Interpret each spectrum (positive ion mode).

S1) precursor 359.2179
114.0551 (2), 115.0391 (6, C5H7O3+), 120.0808 (3), 132.1021 (20, C6H14NO2+), 138.0915 (5, C8H12NO+), 166.0865 (3), 182.1178 (12, C10H16NO2+), 184.0967 (3), 200.1283 (100, C10H18NO3+), 201.1318 (6), 212.0921 (4, C10H14NO4+), 228.1234 (25, C11H18NO4+), 261.1600 (4)
Annotation?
C17H31N2O6+; most likely C17H30N2O6 as [M+H]+. No structure assigned. Likely class: Carboxylic acids and derivatives. RT = 3.8 min

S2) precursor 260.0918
103.0543 (6, C8H7+), 113.0235 (4, C5H5O3+), 120.0809 (12), 131.0492 (8, C9H7O+), 168.0293 (10, C7H6NO4+ (C7H8 lost)), 170.0966 (7, C12H12N+ (C2H2O4 lost)), 172.9525 (5), 186.0915 (28, C12H12NO+ (C2H2O3 lost)), 196.0758 (22, C13H10NO+ (CH2O2 + H2O lost)), 198.0915 (7, C13H12NO+ (CH2O3 lost)), 214.0864 (100, C13H12NO2+ (CH2O2 lost)), 215.0900 (7), 232.0971 (12, C13H14NO3+ (CO lost)), 260.0920 (23, C14H14NO4+ (precursor))
Best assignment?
Ion formula C14H14NO4+; adduct and structure open. Likely class: Carboxylic acids and derivatives. RT = 4.3 min

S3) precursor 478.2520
120.0817 (3), 154.0839 (4), 251.1369 (18, C11H20N2NaO3+), 288.2031 (4), 364.2210 (100, C17H31N3NaO4+), 365.1656 (9), 365.2242 (12), 478.2521 (31, C22H37N3NaO7+ (precursor))
Identity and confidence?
C22H37N3NaO7+; most likely C22H37N3O7 as [M+Na]+. No structure assigned. RT = 3.9 min

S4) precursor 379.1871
115.0391 (7, C5H7O3+), 118.0864 (3), 120.0809 (99), 121.0842 (5), 130.0653 (4, C9H8N+), 166.0865 (43, C9H12NO2+), 168.1021 (20, C9H14NO2+), 186.1127 (100, C9H16NO3+), 187.1161 (6), 214.1076 (31, C10H16NO4+), 216.1023 (16, C13H14NO2+), 234.1128 (22, C13H16NO3+), 244.0971 (6, C14H14NO3+), 262.1078 (15, C14H16NO4+)
Identity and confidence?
C19H27N2O6+; most likely C19H26N2O6 as [M+H]+. No structure assigned. Likely class: Carboxylic acids and derivatives. RT = 3.8 min

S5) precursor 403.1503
120.0809 (5), 166.0864 (28, C9H12NO2+), 200.1282 (5, C10H18NO3+), 210.0762 (100, C10H12NO4+), 211.0798 (6), 228.1232 (4), 243.1342 (4), 272.0955 (3), 357.1447 (5, C19H21N2O5+ (CH2O2 lost)), 359.1605 (15, C19H23N2O5+ (CO2 lost)), 385.1794 (4)
What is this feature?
C20H23N2O7+; most likely C20H22N2O7 as [M+H]+. No structure assigned. Likely class: Carboxylic acids and derivatives. RT = 3.9 min

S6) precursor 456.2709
184.0970 (12, C9H14NO3+), 212.0919 (100, C10H14NO4+), 213.0953 (5), 229.1550 (4, C11H21N2O3+), 325.1761 (22, C16H25N2O5+), 413.1688 (2)
Best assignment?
C22H38N3O7+; most likely C22H37N3O7 as [M+H]+. No structure assigned. RT = 4.0 min

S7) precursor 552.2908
120.0809 (2), 136.0756 (2), 166.0866 (2, C9H12NO2+), 175.1195 (1), 212.0920 (1, C10H14NO4+), 229.1551 (2, C11H21N2O3+), 326.1212 (4, C13H21NNaO7+), 369.2248 (2), 393.2012 (2), 438.2582 (2, C20H37N3NaO6+), 439.2052 (32, C19H32N2NaO8+), 440.2090 (5), 509.3091 (7), 552.2897 (100, C25H43N3NaO9+ (precursor))
What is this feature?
C25H43N3NaO9+; most likely C25H43N3O9 as [M+Na]+. No structure assigned. Another ion of the same compound would help confirm this. RT = 3.7 min

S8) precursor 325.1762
114.0552 (5, C5H8NO2+), 123.0806 (8, C8H11O+), 138.0916 (6, C8H12NO+), 166.0865 (29, C9H12NO2+), 180.1020 (13, C10H14NO2+), 182.1179 (21, C10H16NO2+), 184.0970 (36, C9H14NO3+), 212.0920 (100, C10H14NO4+), 213.0949 (7), 226.1077 (17, C11H16NO4+ (C5H9NO lost)), 229.1549 (10, C11H21N2O3+ (C5H4O2 lost)), 279.1348 (7, C14H19N2O4+ (C2H6O lost)), 279.1708 (11, C15H23N2O3+ (CH2O2 lost)), 325.1770 (52, C16H25N2O5+ (precursor))
Identity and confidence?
Best ion formula, uncertain: C16H25N2O5+. RT = 3.9 min

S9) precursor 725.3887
136.0759 (8), 173.1287 (12, C8H17N2O2+), 201.1235 (51, C9H17N2O3+), 233.1289 (5, C13H17N2O2+), 235.1446 (5, C13H19N2O2+), 255.1706 (12, C13H23N2O3+), 261.1237 (7, C14H17N2O3+), 263.1394 (100, C14H19N2O3+), 264.1429 (7), 300.1921 (57, C14H26N3O4+), 301.1957 (5), 319.1661 (3), 346.1761 (3), 426.2029 (17, C23H28N3O5+)
What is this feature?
C37H53N6O9+; most likely C37H52N6O9 as [M+H]+. No structure assigned. Likely class: Carboxylic acids and derivatives. RT = 3.9 min.
Structure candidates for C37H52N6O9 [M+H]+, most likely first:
- CC(C)CC(NC(=O)C(N)CO)C(=O)NC(C(=O)NC(Cc1ccc(O)cc1)C(=O)N1CCCC1C(=O)NC(Cc1ccccc1)C(=O)O)C(C)C (in silico), p=10%
- other, p=90%

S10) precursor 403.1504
116.0707 (12, C5H10NO2+), 120.0809 (4), 166.0864 (23, C9H12NO2+), 198.0915 (8, C13H12NO+), 210.0763 (100, C10H12NO4+), 211.0797 (6), 214.0864 (3), 260.0920 (5, C14H14NO4+), 357.1448 (6, C19H21N2O5+ (CH2O2 lost)), 359.1605 (12, C19H23N2O5+ (CO2 lost))
Best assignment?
C20H23N2O7+; most likely C20H22N2O7 as [M+H]+. No structure assigned. Likely class: Carboxylic acids and derivatives. RT = 4.2 min

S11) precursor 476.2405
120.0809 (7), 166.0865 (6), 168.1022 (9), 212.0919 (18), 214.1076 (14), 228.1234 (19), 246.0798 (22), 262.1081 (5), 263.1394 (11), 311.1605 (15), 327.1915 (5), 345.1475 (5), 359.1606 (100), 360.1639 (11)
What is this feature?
Not annotated. RT = 4.0 min

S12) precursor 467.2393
115.0391 (7, C5H7O3+), 120.0809 (17), 182.1178 (9, C10H16NO2+), 189.0759 (100, C8H13O5+), 190.0792 (4), 210.0763 (4, C10H12NO4+), 216.1022 (13, C13H14NO2+), 244.0971 (17, C14H14NO3+), 256.1546 (13, C13H22NO4+), 274.1652 (4), 290.1389 (32, C16H20NO4+), 329.1863 (5, C19H25N2O3+), 336.1444 (4, C17H22NO6+), 375.1919 (5, C20H27N2O5+ (C3H8O3 lost))
Identity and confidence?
C23H35N2O8+; most likely C23H34N2O8 as [M+H]+. No structure assigned. RT = 4.1 min

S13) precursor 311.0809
108.0444 (7, C6H6NO+), 155.0690 (2), 156.0115 (34, C6H6NO2S+ from *S(=O)(=O)c1ccc(N)cc1), 156.0769 (32, C6H10N3O2+ from *Nc1cc(OC)nc(OC)n1), 157.0151 (1), 157.0803 (1), 218.0232 (9, C6H8N3O4S+ from *S(=O)(=O)Nc1cc(OC)nc(OC)n1), 230.0802 (1), 236.0336 (1), 245.1035 (15, C12H13N4O2+ (H2O2S lost)), 246.1071 (1), 311.0810 (100, C12H15N4O4S+ (precursor))
What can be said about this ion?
Neutral formula C12H14N4O4S ([M+H]+); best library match Sulfadimethoxine, SMILES COc1cc(NS(=O)(=O)c2ccc(N)cc2)nc(OC)n1. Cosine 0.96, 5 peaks. RT = 3.9 min

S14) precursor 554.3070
120.0808 (33), 162.0915 (48, C10H12NO+), 212.0919 (28, C10H14NO4+), 229.1549 (38, C11H21N2O3+), 233.1650 (49, C14H21N2O+), 245.1861 (22, C12H25N2O3+), 257.1649 (16, C16H21N2O+), 261.1600 (25, C15H21N2O2+), 275.1755 (100, C16H23N2O2+), 303.1705 (26, C17H23N2O3+), 311.1756 (15), 326.2076 (35, C16H28N3O4+), 327.2110 (13), 359.1968 (20, C20H27N2O4+)
What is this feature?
C27H44N3O9+; most likely C27H43N3O9 as [M+H]+. No structure assigned. RT = 4.3 min

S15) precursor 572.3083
136.0760 (12), 156.0811 (22, C11H10N+), 158.0967 (83, C11H12N+), 185.1076 (90, C12H13N2+), 196.0759 (27, C13H10NO+), 212.0921 (19, C10H14NO4+), 231.1706 (17, C11H23N2O3+), 284.1249 (21, C12H18N3O5+), 314.1503 (32, C17H20N3O3+), 325.1189 (13, C18H17N2O4+), 342.1454 (100, C18H20N3O4+), 343.1489 (18), 352.1873 (33, C17H26N3O5+), 441.2144 (23, C23H29N4O5+)
Annotation?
C29H42N5O7+; most likely C29H41N5O7 as [M+H]+. No structure assigned. RT = 3.9 min

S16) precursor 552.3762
120.0810 (2), 183.1494 (17, C10H19N2O+), 211.1444 (40, C11H19N2O2+), 229.1551 (100, C11H21N2O3+), 230.1588 (6), 306.2178 (2), 324.2286 (14, C17H30N3O3+), 342.2393 (7, C17H32N3O4+), 439.2055 (3), 439.2920 (3), 552.3762 (8, C28H50N5O6+ (precursor))
What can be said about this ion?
C28H50N5O6+; most likely C28H49N5O6 as [M+H]+. No structure assigned. Likely class: Carboxylic acids and derivatives. RT = 3.8 min.
Structure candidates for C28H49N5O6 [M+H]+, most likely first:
- CC(C)CC(N)C(=O)N1CCCC1C(=O)NC(CC(C)C)C(=O)N1CCCC1C(=O)NC(CC(C)C)C(=O)O, p=33%
- CCC(C)C(N)C(=O)N1CCCC1C(=O)NC(C(=O)N1CCCC1C(=O)NC(C(=O)O)C(C)CC)C(C)CC (in silico), p=10%
- other, p=57%

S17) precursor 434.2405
112.0870 (5, C5H10N3+), 116.0708 (5, C5H10NO2+), 120.0809 (9), 123.0805 (3, C8H11O+), 136.0759 (7), 158.0926 (29, C6H12N3O2+), 175.1192 (10, C6H15N4O2+), 182.0818 (5, C9H12NO3+), 182.1178 (4, C10H16NO2+), 189.0760 (4, C8H13O5+), 226.1078 (9, C11H16NO4+), 232.1337 (7, C14H18NO2+), 349.1732 (3), 434.2404 (100, C21H32N5O5+ (precursor))
Identity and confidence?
C21H32N5O5+; most likely C21H31N5O5 as [M+H]+. No structure assigned. Likely class: Carboxylic acids and derivatives. RT = 4.1 min

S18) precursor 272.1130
113.0234 (15, C5H5O3+), 124.0394 (3), 132.1020 (14, C6H14NO2+), 142.0500 (20, C6H8NO3+), 164.1071 (4), 170.0448 (8, C7H8NO4+), 180.1020 (30, C10H14NO2+ (C2H4O4 lost)), 182.1177 (7, C10H16NO2+ (C2H2O4 lost)), 198.0397 (4), 198.1125 (7, C10H16NO3+ (C2H2O3 lost)), 208.0969 (32, C11H14NO3+ (CH2O2 + H2O lost)), 226.1075 (100, C11H16NO4+ (CH2O2 lost)), 227.1110 (5), 272.1129 (6, C12H18NO6+ (precursor))
What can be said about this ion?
C12H18NO6+; most likely C12H17NO6 as [M+H]+. No structure assigned. Likely class: Carboxylic acids and derivatives. RT = 4.2 min

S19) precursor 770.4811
120.0809 (4), 171.1492 (3), 197.1285 (3), 199.1443 (4, C10H19N2O2+), 245.1287 (5, C14H17N2O2+), 279.1707 (4), 296.1966 (2), 342.1820 (3), 360.1924 (5), 376.2237 (12), 473.2765 (100, C25H37N4O5+), 474.2798 (14), 572.3427 (3)
What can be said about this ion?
C40H64N7O8+; most likely C40H63N7O8 as [M+H]+. No structure assigned. Likely class: Polypeptides. RT = 4.2 min.
Structure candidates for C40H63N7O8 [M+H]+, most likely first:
- CC(C)CC(NC(=O)C(Cc1ccccc1)NC(=O)C1CCCN1C(=O)C1CCCN1C(=O)C(NC(=O)C(NC(=O)C(N)C(C)C)C(C)C)C(C)C)C(=O)O (in silico), p=15%
- other, p=85%

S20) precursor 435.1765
107.0492 (8, C7H7O+), 121.0649 (13, C8H9O+), 132.1020 (34, C6H14NO2+), 133.0860 (9, C6H13O3+), 136.0759 (18), 164.0707 (11, C9H10NO2+), 214.0864 (75, C13H12NO2+), 230.0815 (44, C13H12NO3+), 232.0970 (24, C13H14NO3+), 248.0920 (22, C13H14NO4+), 258.0761 (15, C14H12NO4+), 276.0869 (100, C14H14NO5+), 349.1739 (13), 389.1714 (21, C20H25N2O6+ (CH2O2 lost))
Identity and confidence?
C21H27N2O8+; most likely C21H26N2O8 as [M+H]+. No structure assigned. RT = 4.0 min

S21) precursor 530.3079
189.0760 (34, C8H13O5+), 212.0920 (25, C10H14NO4+), 240.1234 (8, C12H18NO4+), 258.1341 (6, C12H20NO5+), 268.1184 (17, C13H18NO5+), 279.1709 (10, C15H23N2O3+), 286.1290 (100, C13H20NO6+), 287.1324 (6), 325.1763 (14, C16H25N2O5+), 353.2076 (23, C18H29N2O5+), 381.2026 (28, C19H29N2O6+), 399.2133 (5, C19H31N2O7+), 438.2604 (13, C22H36N3O6+ (C3H8O3 lost)), 512.2972 (9, C25H42N3O8+ (H2O lost))
Annotation?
C25H44N3O9+; most likely C25H43N3O9 as [M+H]+. No structure assigned. Likely class: Carboxylic acids and derivatives. RT = 3.7 min

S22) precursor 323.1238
113.0234 (5, C5H5O3+), 120.0809 (14), 166.0864 (20, C9H12NO2+), 170.0965 (4, C12H12N+), 196.0758 (11, C13H10NO+), 198.0914 (23, C13H12NO+), 214.0864 (30, C13H12NO2+), 232.0971 (13, C13H14NO3+ (C2H5NO3 lost)), 242.0814 (42, C14H12NO3+ (CH7NO3 lost)), 243.0850 (4), 260.0920 (100, C14H14NO4+ (CH5NO2 lost)), 261.0954 (10), 306.0975 (64, C15H16NO6+ (NH3 lost)), 307.1008 (7)
Identity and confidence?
Ion formula C15H19N2O6+; adduct and structure open. RT = 4.3 min

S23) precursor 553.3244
126.0550 (3), 183.1494 (4), 195.1128 (3), 200.1283 (3), 211.1443 (5, C11H19N2O2+), 228.1235 (3), 229.1550 (38, C11H21N2O3+), 230.1586 (3), 263.1397 (4, C14H19N2O3+), 325.1765 (5, C16H25N2O5+), 326.2078 (100, C16H28N3O4+), 327.2112 (11), 342.2393 (3), 422.2292 (4)
What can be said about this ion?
C27H45N4O8+; most likely C27H44N4O8 as [M+H]+. No structure assigned. Likely class: Polypeptides. RT = 4.1 min

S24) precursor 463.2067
120.0809 (30), 188.1436 (17, C13H18N+), 191.1180 (50, C11H15N2O+), 219.1130 (61, C12H15N2O2+), 245.1863 (32, C12H25N2O3+), 286.1440 (35, C17H20NO3+), 303.1706 (100, C17H23N2O3+), 315.1342 (82, C17H19N2O4+), 316.1182 (22, C17H18NO5+), 333.1447 (24, C17H21N2O5+), 349.1762 (20, C18H25N2O5+), 353.1865 (34, C21H25N2O3+), 399.1918 (68, C22H27N2O5+ (CH2O2 + H2O lost)), 417.2022 (18, C22H29N2O6+ (CH2O2 lost))
Best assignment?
C23H31N2O8+; most likely C23H30N2O8 as [M+H]+. No structure assigned. RT = 3.9 min

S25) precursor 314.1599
100.0394 (4, C4H6NO2+), 110.0965 (8, C7H12N+), 146.0450 (9, C5H8NO4+), 156.1022 (100, C8H14NO2+), 157.1057 (3), 184.0971 (12, C9H14NO3+), 202.1075 (45, C9H16NO4+), 225.1025 (18), 240.1600 (4), 242.0690 (7), 250.1440 (16, C14H20NO3+ (CH2O2 + H2O lost)), 268.1547 (5, C14H22NO4+ (CH2O2 lost)), 296.1496 (6, C15H22NO5+ (H2O lost)), 314.1603 (5, C15H24NO6+ (precursor))
Best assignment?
C15H24NO6+; most likely C15H23NO6 as [M+H]+. No structure assigned. RT = 4.0 min

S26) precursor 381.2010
130.0653 (9, C9H8N+), 131.0686 (1), 154.0840 (7, C6H13NNaO2+), 233.0924 (4), 233.1289 (2), 234.0961 (1), 249.1236 (2), 250.1054 (3, C11H17NNaO4+), 267.1682 (36, C12H24N2NaO3+), 268.1158 (45, C11H19NNaO5+), 268.1718 (3), 269.1194 (3), 362.1503 (2), 381.2006 (100, C17H30N2NaO6+ (precursor))
Which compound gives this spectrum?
C17H30N2NaO6+; most likely C17H30N2O6 as [M+Na]+. No structure assigned. RT = 4.1 min

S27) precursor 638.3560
120.0808 (2), 136.0758 (21), 166.0866 (3), 185.1650 (11, C10H21N2O+), 213.1599 (18, C11H21N2O2+), 233.1286 (7, C13H17N2O2+), 261.1237 (9, C14H17N2O3+), 263.1393 (100, C14H19N2O3+), 264.1427 (8), 311.1602 (2), 331.2021 (2), 426.2027 (18, C23H28N3O5+), 427.2053 (2)
Annotation?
C34H48N5O7+; most likely C34H47N5O7 as [M+H]+. No structure assigned. RT = 3.8 min

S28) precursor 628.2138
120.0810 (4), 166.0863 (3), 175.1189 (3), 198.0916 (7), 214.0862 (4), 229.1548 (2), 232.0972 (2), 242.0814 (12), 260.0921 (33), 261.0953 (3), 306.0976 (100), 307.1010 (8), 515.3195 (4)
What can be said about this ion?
Unassigned. RT = 4.3 min

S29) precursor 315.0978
195.0918 (7, C13H11N2+), 213.0660 (3), 223.0868 (15, C14H11N2O+ (C2H4O4 lost)), 225.1024 (3), 241.0610 (12, C13H9N2O3+ (C3H6O2 lost)), 241.0972 (11, C14H13N2O2+ (C2H2O3 lost)), 242.0683 (4), 242.0813 (8, C14H12NO3+ (C2H3NO2 lost)), 251.0817 (2), 269.0923 (5, C15H13N2O3+ (CH2O2 lost)), 297.0872 (100, C16H13N2O4+ (H2O lost)), 298.0906 (10), 315.0977 (5, C16H15N2O5+ (precursor))
Best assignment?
C16H15N2O5+; most likely C16H14N2O5 as [M+H]+. No structure assigned. RT = 4.1 min

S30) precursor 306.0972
113.0233 (24, C5H5O3+), 119.0730 (8), 120.0808 (61), 131.0491 (8, C9H7O+), 166.0863 (36, C9H12NO2+), 168.0291 (9, C7H6NO4+), 170.0964 (15, C12H12N+), 196.0757 (45, C13H10NO+), 198.0913 (49, C13H12NO+), 214.0862 (100, C13H12NO2+ (C2H4O4 lost)), 216.1019 (8, C13H14NO2+ (C2H2O4 lost)), 232.0969 (29, C13H14NO3+ (C2H2O3 lost)), 242.0812 (46, C14H12NO3+ (CH2O2 + H2O lost)), 260.0918 (85, C14H14NO4+ (CH2O2 lost))
Identity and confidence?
Ion formula C15H16NO6+; adduct and structure open. Likely class: Carboxylic acids and derivatives. RT = 4.3 min

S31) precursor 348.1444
100.0394 (5, C4H6NO2+), 110.0965 (7, C7H12N+), 146.0448 (9, C5H8NO4+), 156.1021 (100, C8H14NO2+), 157.1055 (5), 172.0757 (4, C11H10NO+), 174.1128 (4), 202.1074 (52, C9H16NO4+), 203.1111 (3), 218.0813 (10, C12H12NO3+), 274.1439 (6, C16H20NO3+ (C2H2O3 lost)), 284.1283 (9, C17H18NO3+ (CH2O2 + H2O lost)), 302.1388 (10, C17H20NO4+ (CH2O2 lost)), 330.1340 (2)
What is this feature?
C18H22NO6+; most likely C18H21NO6 as [M+H]+. No structure assigned. Likely class: Carboxylic acids and derivatives. RT = 4.3 min

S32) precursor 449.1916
120.0809 (26), 212.0921 (21, C10H14NO4+), 222.1127 (21, C12H16NO3+), 256.1183 (57, C12H18NO5+), 267.1343 (100, C13H19N2O4+), 268.1183 (62, C13H18NO5+), 285.1449 (23, C13H21N2O5+), 286.1077 (78, C16H16NO4+), 304.1186 (30, C16H18NO5+), 332.1132 (86, C17H18NO6+), 357.1814 (28, C20H25N2O4+ (C2H4O4 lost)), 385.1763 (84, C21H25N2O5+ (CH2O2 + H2O lost)), 386.1796 (12), 403.1871 (68, C21H27N2O6+ (CH2O2 lost))
Best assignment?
C22H29N2O8+; most likely C22H28N2O8 as [M+H]+. No structure assigned. Likely class: Carboxylic acids and derivatives. RT = 3.9 min

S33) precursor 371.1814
118.0863 (26, C5H12NO2+), 164.1071 (17, C10H14NO+), 168.1021 (5, C9H14NO2+), 180.1020 (13, C10H14NO2+), 182.1177 (16, C10H16NO2+), 198.1125 (4, C10H16NO3+), 208.0970 (16, C11H14NO3+), 226.1076 (100, C11H16NO4+), 227.1109 (5), 279.1709 (5, C15H23N2O3+ (C2H4O4 lost)), 280.1546 (5, C15H22NO4+ (C2H5NO3 lost)), 281.1865 (6, C15H25N2O3+ (C2H2O4 lost)), 307.1654 (4, C16H23N2O4+ (CH2O2 + H2O lost)), 325.1761 (32, C16H25N2O5+ (CH2O2 lost))
What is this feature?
C17H27N2O7+; most likely C17H26N2O7 as [M+H]+. No structure assigned. Likely class: Carboxylic acids and derivatives. RT = 4.3 min

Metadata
Mass spectrometer: Q Exactive
Method: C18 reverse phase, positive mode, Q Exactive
Run type: medium control
Extract: methanol-water (1:1)
Project: Populus trees 153 microbial isolates
Accession: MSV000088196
